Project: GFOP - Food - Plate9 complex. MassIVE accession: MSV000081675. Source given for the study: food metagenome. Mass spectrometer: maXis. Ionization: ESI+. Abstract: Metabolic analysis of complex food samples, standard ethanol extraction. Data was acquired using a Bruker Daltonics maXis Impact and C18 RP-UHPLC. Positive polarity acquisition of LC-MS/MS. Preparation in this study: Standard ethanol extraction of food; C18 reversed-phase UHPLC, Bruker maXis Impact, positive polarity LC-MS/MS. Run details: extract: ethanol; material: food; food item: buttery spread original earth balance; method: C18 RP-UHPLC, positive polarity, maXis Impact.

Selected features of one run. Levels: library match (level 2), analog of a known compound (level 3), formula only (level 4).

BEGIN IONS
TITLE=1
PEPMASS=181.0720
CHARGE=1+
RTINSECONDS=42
67.031 3
83.062 5
96.054 2
108.056 10 C5H6N3+ (C2H3NO2 lost)
109.040 4 C5H5N2O+ (C2H4N2O lost)
110.072 20 C5H8N3+ (C2HNO2 lost)
111.072 3
113.034 12
122.059 11
123.043 19
135.066 9 C6H7N4+ (CH2O2 lost)
137.080 8
138.066 100 C6H8N3O+ (HNCO lost)
139.067 6
162.093 2
163.062 18 C7H7N4O+ (H2O lost)
181.072 60 C7H9N4O2+ precursor
END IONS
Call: Putatively Theobromine (C7H8N4O2, [M+H]+): Cn1cnc2c1c(=O)[nH]c(=O)n2C. Class: Organoheterocyclic compounds > Imidazopyrimidines.

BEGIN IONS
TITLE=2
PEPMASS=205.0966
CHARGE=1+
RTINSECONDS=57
91.055 4 C7H7+
115.055 16 C9H7+ (C2H6N2O2 lost)
116.056 3
117.058 19 C8H7N+•
118.065 84 C8H8N+ (piece *c1c[nH]c2ccccc12)
119.068 6
128.051 2
130.066 16 C9H8N+ indolylmethyl (quinolinium)
131.069 4
132.080 24
142.065 23 C10H8N+ (CH5NO2 lost)
143.072 45
144.055 4
144.080 49 C10H10N+ (CH3NO2 lost)
145.084 5
146.060 100 C9H8NO+ (C2H5NO lost)
147.063 10
155.061 4
159.094 11
160.077 4
170.060 18 C11H8NO+ (H2O + NH3 lost)
188.072 15 C11H10NO2+ (NH3 lost)
END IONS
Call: [M+H]+ of Tryptophan (C11H12N2O2); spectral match. NC(Cc1c[nH]c2ccccc12)C(=O)O. Compound class: Indoles and derivatives.

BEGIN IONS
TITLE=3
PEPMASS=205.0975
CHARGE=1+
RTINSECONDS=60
91.055 9 C7H7+
115.055 16 C9H7+ (C2H6N2O2 lost)
116.057 4
117.059 7
118.065 100 C8H8N+ (piece *c1c[nH]c2ccccc12)
119.065 7
130.065 14 C9H8N+ indolylmethyl (quinolinium)
132.081 25 C9H10N+ (piece *Cc1c[nH]c2ccccc12)
142.066 15
143.073 36 C10H9N+•
144.057 4
144.080 37 C10H10N+ (CH3NO2 lost)
145.085 4
146.060 70 C9H8NO+ (C2H5NO lost)
147.064 8
155.058 5
159.090 9
160.078 5
170.060 24 C11H8NO+ (H2O + NH3 lost)
188.070 8 C11H10NO2+ (NH3 lost)
END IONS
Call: [M+H]+ of Tryptophan (C11H12N2O2); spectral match. NC(Cc1c[nH]c2ccccc12)C(=O)O. (Indoles and derivatives)

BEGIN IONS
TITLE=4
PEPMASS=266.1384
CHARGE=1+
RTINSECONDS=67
117.033 4 C8H5O+
135.045 11 C8H7O2+
145.029 13 C9H5O2+
163.039 80 C9H7O3+
164.042 8
207.066 100 C11H11O4+ (C3H9N lost)
208.068 6
END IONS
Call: Level 3: C14H20NO4 | [M]+ | Caffeoylcholine or isomer | C[N+](C)(C)CCOC(=O)C=Cc1ccc(O)c(O)c1

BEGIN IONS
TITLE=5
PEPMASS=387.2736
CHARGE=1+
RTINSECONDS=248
178.121 18
179.124 2
196.130 3
205.131 100 C10H18N2NaO+
206.135 14
END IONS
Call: Ion formula C20H36N4NaO2+; adduct and structure open.

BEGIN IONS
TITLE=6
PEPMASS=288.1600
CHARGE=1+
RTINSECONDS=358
131.002 3
135.044 100 C8H7O2+ methylenedioxybenzyl or methoxybenzoyl
136.048 9
138.091 25 C8H12NO+ (piece *C=CC(=O)N1CCCCC1)
143.048 3
152.101 3
153.116 3
167.023 4
173.063 3
201.054 6
202.060 3
288.162 24 C17H22NO3+ precursor
END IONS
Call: [M+H]+, C17H21NO3, O=C(C=CCCc1ccc2c(c1)OCO2)N1CCCCC1, Piperanine [level 2]. Belongs to Organoheterocyclic compounds > Benzodioxoles.

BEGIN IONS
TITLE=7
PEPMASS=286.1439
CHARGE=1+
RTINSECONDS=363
112.076 2 C6H10NO+ (piece *C(=O)N1CCCCC1)
115.055 21 C9H7+
116.058 2
135.044 36 C8H7O2+
136.047 3
143.049 25 C10H7O+
144.054 3
151.099 5
159.045 7 C10H7O2+
171.044 22 C11H7O2+
172.048 3
173.061 11 C11H9O2+ (piece *C=CC=Cc1ccc2c(c1)OCO2)
201.055 100 C12H9O3+ (piece *C(=O)C=CC=Cc1ccc2c(c1)OCO2)
202.059 11
286.144 14 C17H20NO3+ precursor
END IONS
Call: C17H19NO3, seen as [M+H]+. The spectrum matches Piperine, O=C(C=CC=Cc1ccc2c(c1)OCO2)N1CCCCC1 (MSI level 2). Class: Alkaloids and derivatives.

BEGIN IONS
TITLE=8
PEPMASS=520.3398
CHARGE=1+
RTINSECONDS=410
86.097 6 C5H12N+
104.107 23 C5H14NO+
125.000 8 C2H6O4P+
184.073 100 C5H15NO4P+
185.077 6
258.109 3
337.275 4
502.330 3
520.339 17 C26H51NO7P+ precursor
END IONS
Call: Level 3: LPC 18:2 | C26H50NO7P | [M+H]+. The chain is known only by its carbons and double bonds.

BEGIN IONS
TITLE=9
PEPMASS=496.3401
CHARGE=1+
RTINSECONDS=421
86.097 5 C5H12N+
104.107 23 C5H14NO+
125.000 7 C2H6O4P+
184.073 100 C5H15NO4P+
185.077 5
258.107 2
313.271 6
478.331 4 C24H49NO6P+ (H2O lost)
496.338 17 C24H51NO7P+ precursor
END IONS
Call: LPC 16:0, C24H50NO7P, [M+H]+; lysophosphatidylcholine by its class-specific fragments. The spectrum gives chain length, not branching or attachment site.

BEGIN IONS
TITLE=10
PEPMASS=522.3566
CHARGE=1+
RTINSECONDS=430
86.097 2
104.107 20 C5H14NO+
124.999 4 C2H6O4P+
184.073 100 C5H15NO4P+
185.077 7
258.111 3
339.289 4
504.344 5 C26H51NO6P+ (H2O lost)
522.356 26 C26H53NO7P+ precursor
END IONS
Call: Level 3: LPC 18:1 | C26H52NO7P | [M+H]+.

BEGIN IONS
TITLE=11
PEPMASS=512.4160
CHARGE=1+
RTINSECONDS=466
89.060 51 C4H9O2+
133.087 100 C6H13O3+
134.092 11
177.110 39
283.167 8
327.200 58 C14H31O8+
328.201 14
END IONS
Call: C26H58NO8+; most likely C26H54O8 as [M+NH4]+. No structure assigned. Class: Organooxygen compounds.
Structure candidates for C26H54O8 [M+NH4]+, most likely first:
  Dodecylheptaglycol, CCCCCCCCCCCCOCCOCCOCCOCCOCCOCCOCCO, p=0.30
  CCCCCCCCCCC(C)OCCOCCOCCOCCOCCOCCOCCO (in silico), p=0.05
  none of these, p=0.65

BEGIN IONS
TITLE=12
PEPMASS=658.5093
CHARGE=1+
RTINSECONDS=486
89.060 53 C4H9O2+
133.087 100 C6H13O3+
177.112 57 C8H17O4+
221.139 16 C10H21O5+
415.253 12 C18H39O10+
459.279 46 C20H43O11+
460.284 21
658.506 18 C33H72NO11+ precursor
END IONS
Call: C33H72NO11+; most likely C33H68O11 as [M+NH4]+. No structure assigned. Class: Organooxygen compounds.
Structure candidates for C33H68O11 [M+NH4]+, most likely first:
  CCCCCCCCCCCC(C)OCCOCCOCCOCCOCCOCCOCCOCCOCCOCCO, p=0.13
  C13-Alcohol-10-ethoxylate, CCCCCCCCCCCCCOCCOCCOCCOCCOCCOCCOCCOCCOCCOCCO, p=0.11
  none of these, p=0.76

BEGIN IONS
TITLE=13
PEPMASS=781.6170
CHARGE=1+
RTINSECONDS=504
146.979 5
184.074 100
185.071 3
577.570 2
598.554 17
599.558 12
722.546 21 C40H78NNaO6P+ (C3H9N lost)
723.556 8
724.551 4
781.623 17 C43H87N2NaO6P+ precursor
END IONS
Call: Ion formula C43H87N2NaO6P+; adduct and structure open. Class: Sphingolipids.

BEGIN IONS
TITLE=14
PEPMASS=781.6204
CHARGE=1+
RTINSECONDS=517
146.980 3
184.073 100
185.076 5
598.552 17 C38H73NNaO2+
599.559 6
722.546 18 C40H78NNaO6P+ (C3H9N lost)
723.551 8
781.619 13 C43H87N2NaO6P+ precursor
END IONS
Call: Ion formula C43H87N2NaO6P+; adduct and structure open. Class: Sphingolipids.

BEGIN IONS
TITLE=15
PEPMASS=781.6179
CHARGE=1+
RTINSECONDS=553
124.999 2
146.982 3
184.073 100
185.078 5
598.554 13
599.556 5
722.546 15 C40H78NNaO6P+ (C3H9N lost)
723.548 9
781.622 11 C43H87N2NaO6P+ precursor
END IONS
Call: Ion formula C43H87N2NaO6P+; adduct and structure open. Class: Sphingolipids.

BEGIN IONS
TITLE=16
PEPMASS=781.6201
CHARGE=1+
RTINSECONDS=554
146.982 3
184.073 100
185.077 2
598.552 12 C38H73NNaO2+
599.555 5
722.548 17 C40H78NNaO6P+ (C3H9N lost)
723.551 6
781.620 11 C43H87N2NaO6P+ precursor
END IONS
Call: Ion formula C43H87N2NaO6P+; adduct and structure open. Class: Sphingolipids.

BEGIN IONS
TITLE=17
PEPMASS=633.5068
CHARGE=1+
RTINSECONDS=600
183.173 4
383.316 8 C23H43O4+
405.297 4 C23H42NaO4+
411.349 11 C25H47O4+
412.352 7
433.336 8
439.386 7
461.361 3 C27H50NaO4+
467.409 6
633.508 100 C37H70NaO6+ precursor
END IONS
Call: Ion formula probably C37H70NaO6+.

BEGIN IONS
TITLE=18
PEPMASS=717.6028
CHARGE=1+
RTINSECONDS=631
95.087 4
411.343 10
433.330 8 C25H46NaO4+
439.378 10
461.356 6
579.534 8
601.519 5 C37H70NaO4+
717.600 100 C43H82NaO6+ precursor
END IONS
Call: C43H82NaO6+; most likely C43H82O6 as [M+Na]+. No structure assigned. Class: Glycerolipids.

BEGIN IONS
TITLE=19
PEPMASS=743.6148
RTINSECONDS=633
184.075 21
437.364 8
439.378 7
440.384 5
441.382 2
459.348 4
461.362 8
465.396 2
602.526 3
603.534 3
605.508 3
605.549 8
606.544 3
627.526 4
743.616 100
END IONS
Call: No confident match or formula.

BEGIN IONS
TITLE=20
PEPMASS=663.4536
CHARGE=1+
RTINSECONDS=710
327.075 5
383.146 8
439.206 46 C26H32O4P+
440.208 13
467.315 5
495.265 100 C30H40O4P+
496.269 32
497.276 8
551.330 84 C34H48O4P+
552.331 31
607.387 46
608.394 21
609.417 6
661.537 8
663.452 17 C42H64O4P+ precursor
END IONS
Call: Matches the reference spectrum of Tris(2,4-di-tert-butylphenyl)phosphate. Formula C42H63O4P, ion [M+H]+, structure CC(C)(C)c1ccc(OP(=O)(Oc2ccc(C(C)(C)C)cc2C(C)(C)C)Oc2ccc(C(C)(C)C)cc2C(C)(C)C)c(C(C)(C)C)c1. Class: Organic phosphoric acids and derivatives.

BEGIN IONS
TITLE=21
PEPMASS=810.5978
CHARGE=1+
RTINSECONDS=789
120.967 6
146.982 80 C2H5NaO4P+
164.993 5 C2H7NaO5P+
184.072 17 C9H12O4+•
207.998 62 C3H8NNaO6P+
226.953 8
605.550 38
606.549 16
624.565 6
625.574 6
626.582 6
627.532 46 C39H72NaO4+
628.536 24
629.543 7
748.562 9
749.556 5
750.573 7
751.525 62 C41H77NaO8P+ (C3H9N lost)
752.529 27
753.532 7
807.641 7
810.600 100 C44H86NNaO8P+ precursor
END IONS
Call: Ion formula C44H86NNaO8P+; adduct and structure open. Class: Glycerophospholipids.
